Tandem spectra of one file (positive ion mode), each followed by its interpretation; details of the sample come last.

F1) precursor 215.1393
55.0541 (9, C4H7+), 56.0494 (8, C3H6N+), 67.0540 (38, C5H7+), 69.0697 (31, C5H9+), 70.0649 (28, C4H8N+), 81.0697 (13, C6H9+), 86.0963 (8, C5H12N+), 93.0697 (15, C7H9+), 95.0853 (34, C7H11+), 96.0446 (8, C5H6NO+), 99.0552 (21, C4H7N2O+), 109.1010 (28, C8H13+), 110.0960 (9, C7H12N+), 111.0549 (10, C5H7N2O+), 136.1122 (21, C9H14N+ (loss of CH5NO3)), 154.1232 (11, C9H16NO+ (loss of CH3NO2)), 179.1181 (46, C10H15N2O+ (loss of 2 H2O)), 197.1286 (100, C10H17N2O2+ (loss of H2O))
Result: Composition C10H19N2O3+; not identified further. Retention time: 236 s.

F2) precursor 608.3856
84.0443 (5), 87.0439 (13, C4H7O2+), 89.0595 (100, C4H9O2+ from *CCOCCO), 120.0808 (6), 129.1022 (5), 130.0869 (5), 133.0860 (63, C6H13O3+ from *CCOCCOCCO), 147.1125 (6), 177.1131 (10), 231.1127 (7), 249.1235 (12), 455.8135 (4), 470.2640 (9), 470.7618 (9), 550.5488 (5), 591.3636 (6)
Result: HO-PEG13-OH, OCCOCCOCCOCCOCCOCCOCCOCCOCCOCCOCCOCCOCCO; C26H54O14, [M+NH4]+. No standard was run. Class: Organooxygen compounds. Retention time: 257 s.
Structure candidates for C26H54O14 [M+NH4]+, most likely first: HO-PEG13-OH, OCCOCCOCCOCCOCCOCCOCCOCCOCCOCCOCCOCCOCCO: 0.93 | not listed: 0.07

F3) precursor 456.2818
70.0649 (56, C4H8N+), 72.0805 (51, C4H10N+), 86.0962 (11, C5H12N+), 106.9177 (6), 117.1022 (10, C5H13N2O+), 129.1019 (6, C6H13N2O+), 150.8523 (6), 201.1250 (6), 211.1081 (8, C10H15N2O3+), 228.1347 (15, C10H18N3O3+), 229.1550 (100, C11H21N2O3+)
Result: Composition C21H38N5O6+; not identified further. Retention time: 193 s.

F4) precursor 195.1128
53.0385 (1), 70.0650 (1), 80.0493 (4), 82.0650 (2), 107.0603 (2), 121.0760 (2), 122.0839 (10), 123.0916 (55, C7H11N2+ (loss of C3H4O2)), 125.0709 (1), 135.0917 (4, C8H11N2+ (loss of C2H4O2)), 136.0996 (6), 139.0867 (5, C7H11N2O+ (loss of C3H4O)), 149.1074 (100, C9H13N2+ (loss of CH2O2)), 177.1025 (11, C10H13N2O+ (loss of H2O)), 195.1130 (11, C10H15N2O2+ (precursor))
Result: Likely formula C10H14N2O2 ([M+H]+, ion C10H15N2O2+). Retention time: 218 s.
Structure candidates for C10H14N2O2 [M+H]+, most likely first: 4-(5,6-dimethylpyrazin-2-yl)butanoic acid, Cc1ncc(CCCC(=O)O)nc1C: 0.10 | Cc1cnc(C)c(CCCC(=O)O)n1 (in silico): 0.07 | Cc1cnc(CCCC(=O)O)c(C)n1 (in silico): 0.04 | not listed: 0.79

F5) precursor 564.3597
86.0967 (5), 87.0439 (14, C4H7O2+), 89.0595 (100, C4H9O2+ from *CCOCCO), 133.0860 (59, C6H13O3+ from *CCOCCOCCO), 177.1133 (10), 253.1402 (5), 501.0342 (5)
Result: dodecaethylene glycol, OCCOCCOCCOCCOCCOCCOCCOCCOCCOCCOCCOCCO; C24H50O13, [M+NH4]+. No standard was run. Class: Organooxygen compounds. Retention time: 248 s.
Structure candidates for C24H50O13 [M+NH4]+, most likely first: dodecaethylene glycol, OCCOCCOCCOCCOCCOCCOCCOCCOCCOCCOCCOCCO: 0.96 | not listed: 0.04

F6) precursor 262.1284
57.0335 (8, C3H5O+), 69.0211 (4), 69.0697 (8, C5H9+), 70.0651 (7, C4H8N+), 85.0282 (38, C4H5O2+), 86.0598 (5, C4H8NO+), 86.0962 (100, C5H12N+), 95.0905 (4), 120.0804 (10, C8H10N+), 121.0840 (10), 132.1016 (10, C6H14NO2+), 136.0758 (4), 233.9195 (4)
Result: Likely formula C11H19NO6 ([M+H]+, ion C11H20NO6+). Class: Carboxylic acids and derivatives. Retention time: 208 s.
Structure candidates for C11H19NO6 [M+H]+, most likely first: CC(C)CC(NC(=O)CCC(O)C(=O)O)C(=O)O (in silico): 0.15 | not listed: 0.85

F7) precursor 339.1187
61.0676 (2), 69.9437 (2), 85.0285 (4, C4H5O2+), 118.0649 (4, C8H8N+), 120.0511 (3), 146.0591 (4), 146.1170 (10), 163.0877 (5), 201.1020 (6, C12H13N2O+), 208.0839 (3), 209.0920 (32, C10H13N2O3+), 229.0978 (5, C13H13N2O2+), 247.1078 (100, C13H15N2O3+ (loss of C2H4O4)), 275.1028 (70, C14H15N2O4+ (loss of CH2O2 + H2O)), 293.1142 (9), 321.1091 (13), 339.1183 (22, C15H19N2O7+ (precursor))
Result: Likely formula C15H18N2O7 ([M+H]+, ion C15H19N2O7+). Retention time: 179 s.

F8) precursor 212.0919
54.0337 (25, C3H4N+), 55.0177 (8, C3H3O+), 57.0334 (8, C3H5O+), 70.0649 (50, C4H8N+), 82.0648 (15, C5H8N+), 84.0440 (10, C4H6NO+), 86.0965 (8), 98.0598 (20, C5H8NO+), 110.0598 (14, C6H8NO+), 110.0964 (12, C7H12N+), 112.0757 (12, C6H10NO+), 120.0805 (12, C8H10N+ (loss of C2H4O4)), 124.0757 (10, C7H10NO+ (loss of C3H4O3)), 126.0548 (36, C6H8NO2+ (loss of C4H6O2)), 138.0914 (78, C8H12NO+ (loss of C2H2O3)), 148.0757 (22, C9H10NO+ (loss of CH2O2 + H2O)), 166.0863 (100, C9H12NO2+ (loss of CH2O2)), 212.0921 (11, C10H14NO4+ (precursor))
Result: Likely formula C10H13NO4 ([M+H]+, ion C10H14NO4+). Retention time: 177 s.

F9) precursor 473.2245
70.0650 (90, C4H8N+), 84.0443 (26, C4H6NO+), 86.0963 (11, C5H12N+), 102.0548 (43, C4H8NO2+), 125.0708 (12, C6H9N2O+), 132.1017 (10, C6H14NO2+), 167.0814 (11, C8H11N2O2+), 185.0919 (100, C8H13N2O3+), 195.0761 (18, C9H11N2O3+), 196.0601 (18, C9H10NO4+), 197.1281 (19, C10H17N2O2+), 199.1075 (15, C9H15N2O3+), 213.0869 (54, C9H13N2O4+), 227.1025 (17, C10H15N2O4+), 243.1338 (37, C11H19N2O4+), 324.1188 (7, C14H18N3O6+), 342.1290 (33, C14H20N3O7+), 358.1962 (10, C16H28N3O6+)
Result: Likely formula C20H32N4O9 ([M+H]+, ion C20H33N4O9+). Retention time: 189 s.

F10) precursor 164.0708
69.0332 (1, C4H5O+ (loss of C5H5NO)), 80.0491 (2, C5H6N+ (loss of C4H4O2)), 91.0540 (8, C7H7+ (loss of C2H3NO2)), 95.0364 (3, C5H5NO+•), 96.0442 (3, C5H6NO+ (loss of C4H4O)), 108.0442 (14, C6H6NO+ (loss of C3H4O)), 112.0391 (2, C5H6NO2+ (loss of C4H4)), 117.0573 (2, C8H7N+•), 118.0650 (4, C8H8N+ (loss of CH2O2)), 120.0443 (7, C7H6NO+ (loss of C2H4O)), 121.0521 (16, C7H7NO+•), 122.0599 (6, C7H8NO+ (loss of C2H2O)), 126.0549 (1, C6H8NO2+ (loss of C3H2)), 134.0601 (1, C8H8NO+ (loss of CH2O)), 136.0757 (11, C8H10NO+ (loss of CO)), 146.0601 (10, C9H8NO+ (loss of H2O)), 149.0472 (7, C8H7NO2+•), 164.0706 (100, C9H10NO2+ (precursor))
Result: Composition C9H10NO2+; not identified further. Retention time: 206 s.

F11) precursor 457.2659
70.0649 (10, C4H8N+), 72.0805 (100, C4H10N+), 86.0962 (8, C5H12N+), 89.0594 (3), 116.0705 (11, C5H10NO2+), 197.1284 (7, C10H17N2O2+), 225.1235 (40, C11H17N2O3+), 235.9557 (4)
Result: Composition C21H37N4O7+; not identified further. Retention time: 240 s.

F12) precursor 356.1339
72.0805 (7, C4H10N+), 84.0442 (24, C4H6NO+), 86.0964 (15, C5H12N+), 97.0283 (7, C5H5O2+), 113.0596 (12, C6H9O2+), 124.1284 (5), 128.0702 (7, C6H10NO2+), 155.0698 (6, C8H11O3+), 156.0652 (43, C7H10NO3+), 174.0764 (15, C7H12NO4+), 176.0716 (7), 191.0694 (8, C11H11O3+), 209.0811 (100, C11H13O4+), 310.1281 (7, C15H20NO6+ (loss of CH2O2)), 356.1384 (8)
Result: Composition C16H22NO8+; not identified further. Class: Carboxylic acids and derivatives. Retention time: 223 s.

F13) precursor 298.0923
82.0650 (8, C5H8N+), 85.0282 (17, C4H5O2+), 108.0441 (12, C6H6NO+), 120.0807 (72, C8H10N+), 146.0600 (30, C9H8NO+), 148.0756 (40, C9H10NO+), 150.0549 (14, C8H8NO2+), 162.0911 (18, C10H12NO+), 164.0704 (14, C9H10NO2+), 166.0863 (22, C9H12NO2+), 168.0656 (24, C8H10NO3+), 188.0705 (23, C11H10NO2+), 192.0651 (9, C10H10NO3+), 194.0811 (100, C10H12NO3+), 212.0918 (20, C10H14NO4+ (loss of C3H2O3)), 216.0661 (7, C12H10NO3+ (loss of CH6O4)), 236.0918 (31, C12H14NO4+ (loss of CH2O3)), 252.0870 (7, C12H14NO5+ (loss of CH2O2))
Result: Likely formula C13H15NO7 ([M+H]+, ion C13H16NO7+). Retention time: 193 s.

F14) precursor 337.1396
84.0442 (31, C4H6NO+), 120.0806 (99, C8H10N+), 130.0497 (100, C5H8NO3+), 131.0497 (4, C9H7O+), 166.0865 (21, C9H12NO2+), 186.0914 (30, C12H12NO+), 232.0987 (4), 277.1195 (3)
Result: Likely formula C16H20N2O6 ([M+H]+, ion C16H21N2O6+). Retention time: 236 s.
Structure candidates for C16H20N2O6 [M+H]+, most likely first: CC(=O)NC(CCC(=O)NC(Cc1ccccc1)C(=O)O)C(=O)O (in silico): 0.19 | not listed: 0.81

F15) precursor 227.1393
55.0541 (8, C4H7+), 57.0334 (5, C3H5O+), 68.0492 (38, C4H6N+), 70.0648 (9, C4H8N+), 79.0541 (11, C6H7+), 81.0699 (6, C6H9+), 86.0598 (66, C4H8NO+), 86.0962 (100, C5H12N+), 91.0542 (8, C7H7+), 93.0695 (12, C7H9+), 100.1123 (6, C6H14N+), 107.0855 (9, C8H11+), 109.0645 (9, C7H9O+), 114.0548 (21, C5H8NO2+), 135.0804 (12, C9H11O+ (loss of C2H8N2O2)), 153.0909 (54, C9H13O2+ (loss of C2H6N2O)), 153.1385 (7, C9H17N2+ (loss of C2H2O3)), 227.1389 (10, C11H19N2O3+ (precursor))
Result: Likely formula C11H18N2O3 ([M+H]+, ion C11H19N2O3+). Retention time: 243 s.
Structure candidates for C11H18N2O3 [M+H]+, most likely first: CC(C)CC1NC(=O)C2C(O)CCN2C1=O: 0.11 | not listed: 0.89

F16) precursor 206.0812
115.0543 (5, C9H7+ (loss of C2H5NO3)), 117.0576 (4), 117.0701 (2), 118.0652 (100, C8H8N+ from *c1c[nH]c2ccccc12), 130.0652 (69, C9H8N+ indolylmethyl (quinolinium)), 131.0730 (9), 132.0809 (27, C9H10N+ from *Cc1c[nH]c2ccccc12), 142.0653 (8, C10H8N+ (loss of CH2O2 + H2O)), 143.0731 (4), 144.0809 (12, C10H10N+ (loss of CH2O3)), 146.0602 (30, C9H8NO+ (loss of C2H4O2)), 160.0759 (26, C10H10NO+ (loss of CH2O2)), 170.0604 (26, C11H8NO+ (loss of 2 H2O)), 188.0710 (17, C11H10NO2+ (loss of H2O)), 206.0820 (8, C11H12NO3+ (precursor))
Result: [M+H]+ of Indolelactic acid (C11H11NO3); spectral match. O=C(O)C(O)Cc1c[nH]c2ccccc12 No standard was run, so an isomer is possible. Retention time: 270 s.

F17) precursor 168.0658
53.0384 (12, C4H5+), 67.0540 (6, C5H7+), 67.9346 (19), 77.0383 (10, C6H5+ (loss of C2H5NO3)), 80.0492 (11, C5H6N+ (loss of C3H4O3)), 80.9449 (8), 81.0444 (18), 94.0650 (8, C6H8N+ (loss of C2H2O3)), 95.0490 (12, C6H7O+ (loss of C2H3NO2)), 98.9556 (7), 103.9561 (4), 104.0493 (15, C7H6N+ (loss of CH2O2 + H2O)), 108.0442 (33, C6H6NO+ (loss of C2H4O2)), 116.9661 (19), 122.0597 (10, C7H8NO+ (loss of CH2O2)), 126.9721 (6), 139.9825 (5), 150.0549 (100, C8H8NO2+ (loss of H2O))
Result: Likely formula C8H9NO3 ([M+H]+, ion C8H10NO3+). Retention time: 256 s.
Structure candidates for C8H9NO3 [M+H]+, most likely first: 4-Methyl-3-hydroxyanthranilic acid, Cc1ccc(C(=O)O)c(N)c1O: 0.07 | Pyridoxal, Cc1ncc(CO)c(C=O)c1O: 0.05 | 2-Amino-3-methoxybenzoic acid, COc1cccc(C(=O)O)c1N: 0.04 | not listed: 0.84

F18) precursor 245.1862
69.0697 (11, C5H9+), 70.0649 (28, C4H8N+), 86.0962 (100, C5H12N+), 91.0546 (1), 98.0599 (7, C5H8NO+), 100.0216 (2), 120.0807 (23, C8H10N+), 154.0738 (4), 157.0776 (1), 172.1103 (1), 210.9315 (1), 222.0082 (1)
Result: Likely formula C12H24N2O3 ([M+H]+, ion C12H25N2O3+). Class: Carboxylic acids and derivatives. Retention time: 195 s.
Structure candidates for C12H24N2O3 [M+H]+, most likely first: Isoleucylisoleucine, CCC(C)C(N)C(=O)NC(C(=O)O)C(C)CC: 0.08 | H-Leu-Ile-OH, CCC(C)C(NC(=O)C(N)CC(C)C)C(=O)O: 0.06 | Leucylleucine, CC(C)CC(N)C(=O)NC(CC(C)C)C(=O)O: 0.05 | H-Ile-Leu-OH, CCC(C)C(N)C(=O)NC(CC(C)C)C(=O)O: 0.04 | not listed: 0.77

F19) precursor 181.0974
57.9347 (2), 70.0649 (2), 80.0493 (4, C5H6N+), 94.0648 (2), 107.0602 (2), 108.0681 (1), 116.9720 (2), 120.0683 (2), 121.0759 (4, C7H9N2+ (loss of C2H4O2)), 122.0838 (22, C7H10N2+•), 125.0708 (3), 135.0917 (100, C8H11N2+ (loss of CH2O2)), 136.0996 (32, C8H12N2+•), 137.1074 (4), 139.0866 (1), 148.0632 (1), 163.0867 (12, C9H11N2O+ (loss of H2O)), 181.0974 (42, C9H13N2O2+ (precursor))
Result: Composition C9H13N2O2+; not identified further. Retention time: 196 s.

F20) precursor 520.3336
70.0647 (3), 87.0438 (8, C4H7O2+), 89.0594 (100, C4H9O2+ from *CCOCCO), 116.0714 (3), 133.0858 (62, C6H13O3+ from *CCOCCOCCO), 177.1124 (12, C8H17O4+ from *CCOCCOCCOCCO), 177.9072 (2), 221.1393 (5), 276.7791 (2), 490.8750 (3), 503.3056 (4, C22H47O12+ (loss of NH3))
Result: Level 2: undecaethylene glycol | C22H46O12 | [M+NH4]+ | OCCOCCOCCOCCOCCOCCOCCOCCOCCOCCOCCO. Retention time: 237 s.

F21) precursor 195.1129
70.0648 (62, C4H8N+), 80.0491 (32, C5H6N+), 89.0592 (16), 91.0541 (10, C7H7+), 93.0695 (12, C7H9+), 98.0596 (18, C5H8NO+ (loss of C5H7NO)), 121.0646 (43, C8H9O+ (loss of C2H6N2O)), 123.0910 (22, C7H11N2+ (loss of C3H4O2)), 125.0708 (17, C6H9N2O+ (loss of C4H6O)), 135.0915 (100, C8H11N2+ (loss of C2H4O2)), 136.0475 (12), 136.0997 (10, C8H12N2+•), 139.0868 (13, C7H11N2O+ (loss of C3H4O)), 147.0915 (57, C9H11N2+ (loss of CH4O2)), 149.1072 (55, C9H13N2+ (loss of CH2O2)), 159.0918 (14, C10H11N2+ (loss of 2 H2O)), 177.1022 (29, C10H13N2O+ (loss of H2O)), 195.1125 (24, C10H15N2O2+ (precursor))
Result: Composition C10H15N2O2+; not identified further. Retention time: 178 s.

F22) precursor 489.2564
70.0651 (9, C4H8N+), 72.0806 (9, C4H10N+), 84.0445 (13, C4H6NO+), 86.0962 (26, C5H12N+), 102.0547 (12, C4H8NO2+), 125.0752 (7), 132.1021 (9, C6H14NO2+), 144.1359 (7), 150.1328 (7), 183.1124 (9, C9H15N2O2+), 197.1285 (25, C10H17N2O2+), 201.1237 (100, C9H17N2O3+), 210.8768 (6), 229.1191 (21), 243.1346 (45, C11H19N2O4+), 340.1159 (7), 358.1616 (9)
Result: Likely formula C21H36N4O9 ([M+H]+, ion C21H37N4O9+). Class: Polypeptides. Retention time: 256 s.

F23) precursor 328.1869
70.0649 (43, C4H8N+), 86.0961 (84, C5H12N+), 116.0704 (100, C5H10NO2+), 211.0534 (5)
Result: Likely formula C15H25N3O5 ([M+H]+, ion C15H26N3O5+). Retention time: 234 s.

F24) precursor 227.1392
55.0542 (4), 57.0698 (4), 67.0539 (5, C5H7+), 68.0492 (34, C4H6N+), 69.0698 (6, C5H9+), 70.0648 (13, C4H8N+), 72.0444 (6, C3H6NO+), 84.0805 (4), 86.0598 (62, C4H8NO+), 86.0962 (100, C5H12N+), 113.0706 (4), 114.0549 (20, C5H8NO2+), 114.0910 (7, C6H12NO+), 127.0503 (6), 136.1124 (5, C9H14N+ (loss of C2H5NO3)), 153.1390 (7, C9H17N2+ (loss of C2H2O3)), 181.1332 (7, C10H17N2O+ (loss of CH2O2)), 227.1390 (12, C11H19N2O3+ (precursor))
Result: C11H18N2O3, [M+H]+: cyclo(L-Leu-L-4-Hyp) or an isomer (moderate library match). CC(C)CC1NC(=O)C2CC(O)CN2C1=O. Retention time: 221 s.

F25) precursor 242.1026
81.0692 (6, C6H9+), 84.0442 (17, C4H6NO+), 84.0808 (6, C5H10N+), 94.0654 (7, C6H8N+), 95.0494 (6, C6H7O+), 95.0861 (6, C7H11+), 108.0805 (6, C7H10N+), 112.0758 (13, C6H10NO+), 122.0963 (24, C8H12N+), 130.0501 (8, C5H8NO3+), 150.0915 (100, C9H12NO+ (loss of C2H4O4)), 178.0867 (13, C10H12NO2+ (loss of CH2O2 + H2O)), 196.0974 (22, C10H14NO3+ (loss of CH2O2))
Result: Likely formula C11H15NO5 ([M+H]+, ion C11H16NO5+). Retention time: 202 s.
Structure candidates for C11H15NO5 [M+H]+, most likely first: 2-(4-ethenyl-2-oxopyrrolidin-1-yl)pentanedioic acid, C=CC1CC(=O)N(C(CCC(=O)O)C(=O)O)C1: 0.14 | O=C(O)C1CCC(=O)N1C1(C(=O)O)CCCC1 (in silico): 0.06 | not listed: 0.80

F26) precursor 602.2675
84.0444 (4, C4H6NO+), 86.0965 (5, C5H12N+), 181.0609 (5, C8H9N2O3+), 197.1284 (5, C10H17N2O2+), 199.0728 (4), 199.1077 (50, C9H15N2O3+), 227.0663 (8, C9H11N2O5+), 227.1029 (75, C10H15N2O4+), 243.1343 (24, C11H19N2O4+), 245.0774 (6, C9H13N2O6+), 245.1137 (19, C10H17N2O5+), 261.1447 (5, C11H21N2O5+), 324.1190 (10, C14H18N3O6+), 340.1860 (11, C16H26N3O5+), 358.1973 (100, C16H28N3O6+), 358.2478 (4, C21H32N3O2+), 453.1600 (4, C19H25N4O9+), 471.1707 (6, C19H27N4O10+)
Result: Likely formula C25H39N5O12 ([M+H]+, ion C25H40N5O12+). Retention time: 191 s.

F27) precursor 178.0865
55.9342 (6), 58.0649 (9, C3H8N+), 72.9370 (3), 91.0540 (18, C7H7+ (loss of C3H5NO2)), 95.0364 (4, C5H5NO+•), 105.0696 (4, C8H9+ (loss of C2H3NO2)), 108.0445 (4, C6H6NO+ (loss of C4H6O)), 117.0572 (14, C8H7N+•), 119.0490 (9, C8H7O+ (loss of C2H5NO)), 120.0442 (11, C7H6NO+ (loss of C3H6O)), 121.0520 (22, C7H7NO+•), 132.0809 (4, C9H10N+ (loss of CH2O2)), 134.0598 (6, C8H8NO+ (loss of C2H4O)), 136.0386 (3, C7H6NO2+ (loss of C3H6)), 149.0471 (11, C8H7NO2+•), 150.0911 (3, C9H12NO+ (loss of CO)), 160.0757 (22, C10H10NO+ (loss of H2O)), 178.0864 (100, C10H12NO2+ (precursor))
Result: Composition C10H12NO2+; not identified further. Retention time: 265 s.

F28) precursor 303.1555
69.0696 (7, C5H9+), 84.0441 (42, C4H6NO+), 86.0961 (90, C5H12N+), 102.0548 (1), 114.0548 (1), 130.0497 (100, C5H8NO3+), 132.1018 (16, C6H14NO2+), 151.1229 (1), 152.1070 (5, C9H14NO+), 170.1176 (11, C9H16NO2+), 172.0605 (3), 197.1282 (3), 198.1126 (20, C10H16NO3+), 243.1342 (1), 257.1501 (1), 261.1462 (1)
Result: Likely formula C13H22N2O6 ([M+H]+, ion C13H23N2O6+). Class: Carboxylic acids and derivatives. Retention time: 209 s.
Structure candidates for C13H22N2O6 [M+H]+, most likely first: CC(=O)NC(CCC(=O)NC(CC(C)C)C(=O)O)C(=O)O (in silico): 0.19 | not listed: 0.81

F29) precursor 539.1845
84.0442 (30, C4H6NO+), 104.0527 (35, C4H10NS+), 122.0599 (22, C7H8NO+), 130.0500 (15, C5H8NO3+), 133.0318 (47, C5H9O2S+), 150.0583 (100, C5H12NO2S+), 168.0658 (29, C8H10NO3+), 216.0695 (52), 223.0720 (11, C10H11N2O4+), 241.0827 (26, C11H17N2S2+), 261.0904 (12), 278.1154 (16), 279.1009 (18), 296.1257 (59), 372.1239 (16), 390.1349 (37, C12H28N3O7S2+), 521.1758 (22), 539.1874 (12, C20H35N4O9S2+ (precursor))
Result: Likely formula C20H34N4O9S2 ([M+H]+, ion C20H35N4O9S2+). Class: Carboxylic acids and derivatives. Retention time: 202 s.
Structure candidates for C20H34N4O9S2 [M+H]+, most likely first: CSCCC(NC(=O)CCC(N)C(=O)NC(CCC(=O)NC(CCSC)C(=O)O)C(=O)O)C(=O)O (in silico): 0.20 | not listed: 0.80

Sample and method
Organism: Amycolatopsis japonicum
Mass spectrometer: Orbitrap ID-X
Study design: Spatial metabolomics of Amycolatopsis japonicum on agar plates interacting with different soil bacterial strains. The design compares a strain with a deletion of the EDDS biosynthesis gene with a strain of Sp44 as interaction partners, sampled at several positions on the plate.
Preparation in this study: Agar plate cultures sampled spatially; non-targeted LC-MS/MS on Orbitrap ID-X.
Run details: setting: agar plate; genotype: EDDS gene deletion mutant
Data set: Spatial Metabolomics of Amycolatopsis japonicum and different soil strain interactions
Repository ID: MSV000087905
